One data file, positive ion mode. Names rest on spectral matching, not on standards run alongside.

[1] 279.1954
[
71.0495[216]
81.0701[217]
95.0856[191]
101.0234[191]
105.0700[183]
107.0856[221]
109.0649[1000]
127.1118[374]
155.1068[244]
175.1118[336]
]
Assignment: The ion is C17H27O3+. (p = 0.99). RT = 161 s.
Annotated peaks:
71.0495 C4H7O+
81.0701 C6H9+
95.0856 C7H11+
101.0234 C4H5O3+
105.0700 C8H9+
107.0856 C8H11+
109.0649 C7H9O+
127.1118 C8H15O+
155.1068 C9H15O2+
175.1118 C12H15O+

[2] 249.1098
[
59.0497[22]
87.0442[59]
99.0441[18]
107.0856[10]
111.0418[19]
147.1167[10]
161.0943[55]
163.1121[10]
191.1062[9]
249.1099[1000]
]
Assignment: Likely formula C12H18O4 ([M+Na]+, ion C12H18NaO4+). (p = 0.92). RT = 163 s.
Annotated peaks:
59.0497 C3H7O+
87.0442 C4H7O2+
99.0441 C5H7O2+
107.0856 C8H11+
111.0418 C4H8NaO2+
147.1167 C11H15+
161.0943 C9H14NaO+ (C3H4O3 lost)
163.1121 C11H15O+ (CH3NaO3 lost)
191.1062 C12H15O2+ (H3NaO2 lost)
249.1099 C12H18NaO4+ (precursor)

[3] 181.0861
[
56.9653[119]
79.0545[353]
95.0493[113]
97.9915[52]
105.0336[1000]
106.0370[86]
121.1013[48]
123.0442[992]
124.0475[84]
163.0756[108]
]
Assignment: The ion is C10H13O3+. Class: Benzene and substituted derivatives. (p = 1.00). RT = 159 s.
Annotated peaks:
79.0545 C6H7+
95.0493 C6H7O+ (C4H6O2 lost)
105.0336 C7H5O+ (C3H8O2 lost)
123.0442 C7H7O2+ (C3H6O lost)
163.0756 C10H11O2+ (H2O lost)

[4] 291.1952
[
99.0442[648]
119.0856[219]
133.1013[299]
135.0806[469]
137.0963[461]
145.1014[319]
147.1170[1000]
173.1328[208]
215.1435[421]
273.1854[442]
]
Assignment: The ion is C18H27O3+. (p = 1.00). RT = 159 s.
Annotated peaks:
99.0442 C5H7O2+
119.0856 C9H11+
133.1013 C10H13+
135.0806 C9H11O+
137.0963 C9H13O+
145.1014 C11H13+
147.1170 C11H15+
173.1328 C13H17+
215.1435 C15H19O+ (C3H8O2 lost)
273.1854 C18H25O2+ (H2O lost)

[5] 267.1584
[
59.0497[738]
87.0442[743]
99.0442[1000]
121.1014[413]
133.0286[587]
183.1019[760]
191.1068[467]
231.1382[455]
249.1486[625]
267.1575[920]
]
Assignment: Unknown. RT = 167 s

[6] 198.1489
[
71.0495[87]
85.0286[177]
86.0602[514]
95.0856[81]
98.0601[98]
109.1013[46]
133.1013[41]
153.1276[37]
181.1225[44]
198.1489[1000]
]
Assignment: Tentative composition C11H20NO2+. (p = 0.81). RT = 164 s.
Annotated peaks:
71.0495 C4H7O+
85.0286 C4H5O2+
86.0602 C4H8NO+
95.0856 C7H11+
98.0601 C5H8NO+
109.1013 C8H13+ (C3H7NO2 lost)
133.1013 C10H13+ (CH7NO2 lost)
153.1276 C10H17O+ (CH3NO lost)
181.1225 C11H17O2+ (NH3 lost)
198.1489 C11H20NO2+ (precursor)

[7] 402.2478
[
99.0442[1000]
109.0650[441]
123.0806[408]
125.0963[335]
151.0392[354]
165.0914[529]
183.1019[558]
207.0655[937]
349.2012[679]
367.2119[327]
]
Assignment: Likely formula C20H32O7 ([M+NH4]+, ion C20H36NO7+). (p = 0.98). RT = 161 s.
Annotated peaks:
99.0442 C5H7O2+
109.0650 C7H9O+
123.0806 C8H11O+
125.0963 C8H13O+
151.0392 C8H7O3+
165.0914 C10H13O2+
183.1019 C10H15O3+
207.0655 C11H11O4+
349.2012 C20H29O5+ (2 H2O + NH3 lost)
367.2119 C20H31O6+ (H2O + NH3 lost)

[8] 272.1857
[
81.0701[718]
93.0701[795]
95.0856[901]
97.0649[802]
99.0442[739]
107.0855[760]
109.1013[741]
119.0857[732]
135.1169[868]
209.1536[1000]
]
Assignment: The ion is C14H26NO4+. (p = 0.97). RT = 163 s.
Annotated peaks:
81.0701 C6H9+
93.0701 C7H9+
95.0856 C7H11+
97.0649 C6H9O+
99.0442 C5H7O2+
107.0855 C8H11+
109.1013 C8H13+
119.0857 C9H11+
135.1169 C10H15+
209.1536 C13H21O2+ (CH5NO2 lost)

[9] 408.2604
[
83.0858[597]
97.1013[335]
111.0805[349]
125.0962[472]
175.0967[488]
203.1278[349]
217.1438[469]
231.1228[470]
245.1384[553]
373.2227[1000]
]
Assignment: Likely formula C19H34O8 ([M+NH4]+, ion C19H38NO8+). (p = 0.99). RT = 168 s.
Annotated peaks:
83.0858 C6H11+
97.1013 C7H13+
111.0805 C7H11O+
125.0962 C8H13O+
175.0967 C8H15O4+
203.1278 C10H19O4+
217.1438 C11H21O4+
231.1228 C11H19O5+
245.1384 C12H21O5+
373.2227 C19H33O7+ (H2O + NH3 lost)

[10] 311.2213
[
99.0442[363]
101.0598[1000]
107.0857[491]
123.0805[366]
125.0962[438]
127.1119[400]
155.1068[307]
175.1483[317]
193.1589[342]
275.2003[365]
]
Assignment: The ion is C18H31O4+. (p = 0.99). RT = 158 s.
Annotated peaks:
99.0442 C5H7O2+
101.0598 C5H9O2+
107.0857 C8H11+
123.0805 C8H11O+
125.0962 C8H13O+
127.1119 C8H15O+
155.1068 C9H15O2+
175.1483 C13H19+
193.1589 C13H21O+
275.2003 C18H27O2+ (2 H2O lost)

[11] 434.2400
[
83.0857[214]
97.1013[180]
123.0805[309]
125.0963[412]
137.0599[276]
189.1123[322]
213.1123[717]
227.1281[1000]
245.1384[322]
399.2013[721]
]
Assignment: Likely formula C20H32O9 ([M+NH4]+, ion C20H36NO9+). (p = 0.99). RT = 168 s.
Annotated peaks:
83.0857 C6H11+
97.1013 C7H13+
123.0805 C8H11O+
125.0963 C8H13O+
137.0599 C8H9O2+
189.1123 C9H17O4+
213.1123 C11H17O4+
227.1281 C12H19O4+
245.1384 C12H21O5+
399.2013 C20H31O8+ (H2O + NH3 lost)

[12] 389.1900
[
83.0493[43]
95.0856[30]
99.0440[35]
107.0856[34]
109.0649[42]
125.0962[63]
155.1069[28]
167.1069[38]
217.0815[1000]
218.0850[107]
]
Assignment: Unknown. RT = 167 s

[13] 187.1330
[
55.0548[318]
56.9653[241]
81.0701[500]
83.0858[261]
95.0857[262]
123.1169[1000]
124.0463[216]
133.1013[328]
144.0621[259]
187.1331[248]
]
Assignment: Likely formula C10H18O3 ([M+H]+, ion C10H19O3+). (p = 0.92). RT = 159 s.
Annotated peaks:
55.0548 C4H7+
81.0701 C6H9+
83.0858 C6H11+
95.0857 C7H11+ (C3H8O3 lost)
123.1169 C9H15+ (CH2O2 + H2O lost)
133.1013 C10H13+ (3 H2O lost)
187.1331 C10H19O3+ (precursor)

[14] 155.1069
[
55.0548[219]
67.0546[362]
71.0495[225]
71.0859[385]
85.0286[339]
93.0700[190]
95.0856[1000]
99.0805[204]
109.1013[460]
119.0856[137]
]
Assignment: The ion is C9H15O2+. (p = 1.00). RT = 167 s.
Annotated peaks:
55.0548 C4H7+
67.0546 C5H7+ (C4H8O2 lost)
71.0495 C4H7O+ (C5H8O lost)
71.0859 C5H11+ (C4H4O2 lost)
85.0286 C4H5O2+ (C5H10 lost)
93.0700 C7H9+ (C2H6O2 lost)
95.0856 C7H11+ (C2H4O2 lost)
99.0805 C6H11O+ (C3H4O lost)
109.1013 C8H13+ (CH2O2 lost)
119.0856 C9H11+ (2 H2O lost)

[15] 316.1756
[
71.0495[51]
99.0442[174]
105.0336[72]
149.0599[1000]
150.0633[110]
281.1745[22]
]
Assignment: The ion is C15H26NO6+. (p = 1.00). RT = 158 s.
Annotated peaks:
71.0495 C4H7O+
99.0442 C5H7O2+
105.0336 C7H5O+
149.0599 C9H9O2+

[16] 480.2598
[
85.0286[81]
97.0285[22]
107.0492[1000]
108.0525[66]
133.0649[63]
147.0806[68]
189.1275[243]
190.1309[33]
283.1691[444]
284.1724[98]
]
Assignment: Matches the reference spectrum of 2-[1,7-bis(4-hydroxyphenyl)heptan-3-yloxy]-6-(hydroxymethyl)oxane-3,4,5-triol. Formula C25H34O8, ion [M+NH4]+, structure c1cc(O)ccc1CCC(CCCCc1ccc(O)cc1)OC1OC(CO)C(O)C(O)C1O. Regioisomers cannot be ruled out by MS2. Class: Phenylpropanoids and polyketides > Diarylheptanoids. RT = 159 s.
Annotated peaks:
85.0286 C4H5O2+
97.0285 C5H5O2+
107.0492 C7H7O+
133.0649 C9H9O+
147.0806 C10H11O+
189.1275 C13H17O+
283.1691 C19H23O2+

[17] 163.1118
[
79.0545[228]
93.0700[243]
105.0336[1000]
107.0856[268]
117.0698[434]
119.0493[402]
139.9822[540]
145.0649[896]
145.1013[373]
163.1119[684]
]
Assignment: The ion is C11H15O+. (p = 1.00). RT = 163 s.
Annotated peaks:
79.0545 C6H7+ (C5H8O lost)
93.0700 C7H9+ (C4H6O lost)
105.0336 C7H5O+ (C4H10 lost)
107.0856 C8H11+ (C3H4O lost)
117.0698 C9H9+ (C2H6O lost)
119.0493 C8H7O+ (C3H8 lost)
145.1013 C11H13+ (H2O lost)
163.1119 C11H15O+ (precursor)

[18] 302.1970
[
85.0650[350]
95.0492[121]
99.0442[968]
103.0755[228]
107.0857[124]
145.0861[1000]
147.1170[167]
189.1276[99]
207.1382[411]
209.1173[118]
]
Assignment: Likely formula C15H24O5 ([M+NH4]+, ion C15H28NO5+). (p = 0.95). RT = 167 s.
Annotated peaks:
85.0650 C5H9O+
95.0492 C6H7O+
99.0442 C5H7O2+
103.0755 C5H11O2+
107.0857 C8H11+
145.0861 C7H13O3+
147.1170 C11H15+
189.1276 C13H17O+
207.1382 C13H19O2+ (C2H9NO3 lost)
209.1173 C12H17O3+ (C3H11NO2 lost)

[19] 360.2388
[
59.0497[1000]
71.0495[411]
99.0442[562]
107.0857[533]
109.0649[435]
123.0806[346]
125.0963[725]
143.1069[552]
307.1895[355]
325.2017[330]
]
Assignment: Likely formula C18H30O6 ([M+NH4]+, ion C18H34NO6+). (p = 0.98). RT = 157 s.
Annotated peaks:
59.0497 C3H7O+
71.0495 C4H7O+
99.0442 C5H7O2+
107.0857 C8H11+
109.0649 C7H9O+
123.0806 C8H11O+
125.0963 C8H13O+
143.1069 C8H15O2+
307.1895 C18H27O4+ (2 H2O + NH3 lost)
325.2017 C18H29O5+ (H2O + NH3 lost)

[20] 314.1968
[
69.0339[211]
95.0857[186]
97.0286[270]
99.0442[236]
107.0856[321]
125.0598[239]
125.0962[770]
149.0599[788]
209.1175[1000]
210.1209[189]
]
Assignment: The ion is C16H28NO5+. Another ion of the same compound would help confirm this. (p = 0.94). RT = 168 s.
Annotated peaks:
69.0339 C4H5O+
95.0857 C7H11+
97.0286 C5H5O2+
99.0442 C5H7O2+
107.0856 C8H11+
125.0598 C7H9O2+
125.0962 C8H13O+
149.0599 C9H9O2+
209.1175 C12H17O3+

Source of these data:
Organism or sample type: Homo sapiens
Acquired on: Q Exactive
This injection: extract: ethanol-water (9:1); material: oral cavity swab; time: day 9; method: C18 reverse phase, positive ESI, Q Exactive
